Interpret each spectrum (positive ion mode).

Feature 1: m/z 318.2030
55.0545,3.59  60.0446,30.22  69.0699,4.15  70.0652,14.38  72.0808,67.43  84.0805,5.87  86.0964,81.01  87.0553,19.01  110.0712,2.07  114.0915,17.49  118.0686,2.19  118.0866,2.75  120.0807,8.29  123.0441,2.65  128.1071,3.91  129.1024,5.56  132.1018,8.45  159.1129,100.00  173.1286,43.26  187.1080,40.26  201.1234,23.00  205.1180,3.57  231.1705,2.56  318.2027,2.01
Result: Ion C14H28N3O5+, likely [M+H]+ of C14H27N3O5; structure open. Class: Carboxylic acids and derivatives. (p = 0.95). Retention 217 s.
Ranked candidates for C14H27N3O5 [M+H]+: Ser-Val-Leu, CC(C)CC(NC(=O)C(NC(=O)C(N)CO)C(C)C)C(=O)O: 0.14; Ser-Val-Ile, CCC(C)C(NC(=O)C(NC(=O)C(N)CO)C(C)C)C(=O)O: 0.12; something else: 0.74

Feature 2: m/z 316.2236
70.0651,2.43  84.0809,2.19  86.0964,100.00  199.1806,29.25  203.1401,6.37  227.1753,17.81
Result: Ion C15H30N3O4+, likely [M+H]+ of C15H29N3O4; structure open. Class: Polypeptides. (p = 1.00). Retention 219 s.
Ranked candidates for C15H29N3O4 [M+H]+: Ile-Ile-Ala, CCC(C)C(N)C(=O)NC(C(=O)NC(C)C(=O)O)C(C)CC: 0.09; Leu-Leu-Ala, CC(C)CC(N)C(=O)NC(CC(C)C)C(=O)NC(C)C(=O)O: 0.06; Ile-Leu-Ala, CCC(C)C(N)C(=O)NC(CC(C)C)C(=O)NC(C)C(=O)O: 0.06; Leu-Ile-Ala, CCC(C)C(NC(=O)C(N)CC(C)C)C(=O)NC(C)C(=O)O: 0.05; something else: 0.74

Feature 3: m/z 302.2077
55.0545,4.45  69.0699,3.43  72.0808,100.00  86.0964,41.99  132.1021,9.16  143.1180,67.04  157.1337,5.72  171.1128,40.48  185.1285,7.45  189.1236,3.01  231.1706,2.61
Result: Ion C14H28N3O4+, likely [M+H]+ of C14H27N3O4; structure open. (p = 0.99). Retention 219 s.
Ranked candidates for C14H27N3O4 [M+H]+: Ala-Val-Ile, CCC(C)C(NC(=O)C(NC(=O)C(C)N)C(C)C)C(=O)O: 0.18; Ala-Val-Leu, CC(C)CC(NC(=O)C(NC(=O)C(C)N)C(C)C)C(=O)O: 0.12; something else: 0.70

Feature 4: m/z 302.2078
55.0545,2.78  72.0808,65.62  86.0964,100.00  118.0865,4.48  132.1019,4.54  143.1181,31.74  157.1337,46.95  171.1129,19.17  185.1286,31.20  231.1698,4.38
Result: Ion C14H28N3O4+, likely [M+H]+ of C14H27N3O4; structure open. (p = 0.96). Retention 223 s.
Ranked candidates for C14H27N3O4 [M+H]+: Ala-Val-Ile, CCC(C)C(NC(=O)C(NC(=O)C(C)N)C(C)C)C(=O)O: 0.17; Ala-Val-Leu, CC(C)CC(NC(=O)C(NC(=O)C(C)N)C(C)C)C(=O)O: 0.12; something else: 0.71

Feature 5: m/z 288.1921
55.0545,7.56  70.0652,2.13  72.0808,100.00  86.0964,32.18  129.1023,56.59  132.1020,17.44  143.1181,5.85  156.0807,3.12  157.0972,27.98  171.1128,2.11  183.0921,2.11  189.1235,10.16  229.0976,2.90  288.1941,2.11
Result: Ion C13H26N3O4+, likely [M+H]+ of C13H25N3O4; structure open. (p = 0.96). Retention 223 s.
Ranked candidates for C13H25N3O4 [M+H]+: Val-Gly-Ile, CCC(C)C(NC(=O)CNC(=O)C(N)C(C)C)C(=O)O: 0.14; Val-Gly-Leu, CC(C)CC(NC(=O)CNC(=O)C(N)C(C)C)C(=O)O: 0.11; Gly-Val-Leu, CC(C)CC(NC(=O)C(NC(=O)CN)C(C)C)C(=O)O: 0.03; something else: 0.72

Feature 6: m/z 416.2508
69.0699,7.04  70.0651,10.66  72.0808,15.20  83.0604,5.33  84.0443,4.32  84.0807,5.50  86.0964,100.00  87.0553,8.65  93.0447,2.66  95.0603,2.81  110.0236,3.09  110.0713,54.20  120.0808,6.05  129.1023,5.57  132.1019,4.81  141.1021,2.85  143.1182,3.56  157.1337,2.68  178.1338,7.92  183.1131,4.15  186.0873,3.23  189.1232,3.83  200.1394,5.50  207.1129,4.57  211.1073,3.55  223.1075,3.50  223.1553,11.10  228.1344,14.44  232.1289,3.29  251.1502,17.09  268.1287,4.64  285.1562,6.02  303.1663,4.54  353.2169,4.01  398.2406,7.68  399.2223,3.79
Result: Ion C18H34N5O6+, likely [M+H]+ of C18H33N5O6; structure open. Class: Polypeptides. (p = 0.89). Retention 224 s.

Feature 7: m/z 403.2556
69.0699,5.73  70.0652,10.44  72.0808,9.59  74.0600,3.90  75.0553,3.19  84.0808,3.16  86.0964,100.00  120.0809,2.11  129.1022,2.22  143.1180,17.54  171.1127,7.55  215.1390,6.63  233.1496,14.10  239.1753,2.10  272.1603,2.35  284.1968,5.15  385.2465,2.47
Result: Ion C18H35N4O6+, likely [M+H]+ of C18H34N4O6; structure open. Class: Polypeptides. (p = 0.99). Retention 224 s.

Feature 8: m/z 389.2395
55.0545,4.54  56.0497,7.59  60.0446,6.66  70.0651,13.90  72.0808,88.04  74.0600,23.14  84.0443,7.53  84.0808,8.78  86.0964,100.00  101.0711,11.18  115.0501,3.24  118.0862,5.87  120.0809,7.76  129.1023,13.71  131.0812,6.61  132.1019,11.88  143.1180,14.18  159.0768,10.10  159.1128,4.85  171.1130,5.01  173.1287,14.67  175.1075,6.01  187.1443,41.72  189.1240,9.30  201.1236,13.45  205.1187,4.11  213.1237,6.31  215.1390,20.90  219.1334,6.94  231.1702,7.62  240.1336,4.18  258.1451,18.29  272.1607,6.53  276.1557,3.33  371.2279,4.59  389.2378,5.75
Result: Ion C17H33N4O6+, likely [M+H]+ of C17H32N4O6; structure open. (p = 0.97). Retention 227 s.

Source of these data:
Sample origin: Mus musculus
Acquired on: Q Exactive
Preparation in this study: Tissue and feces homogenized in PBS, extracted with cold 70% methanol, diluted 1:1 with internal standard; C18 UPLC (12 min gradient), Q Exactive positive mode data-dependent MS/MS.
Extract: 70% methanol
Material: cecum
Data set: BAAT knockout mouse metabolome
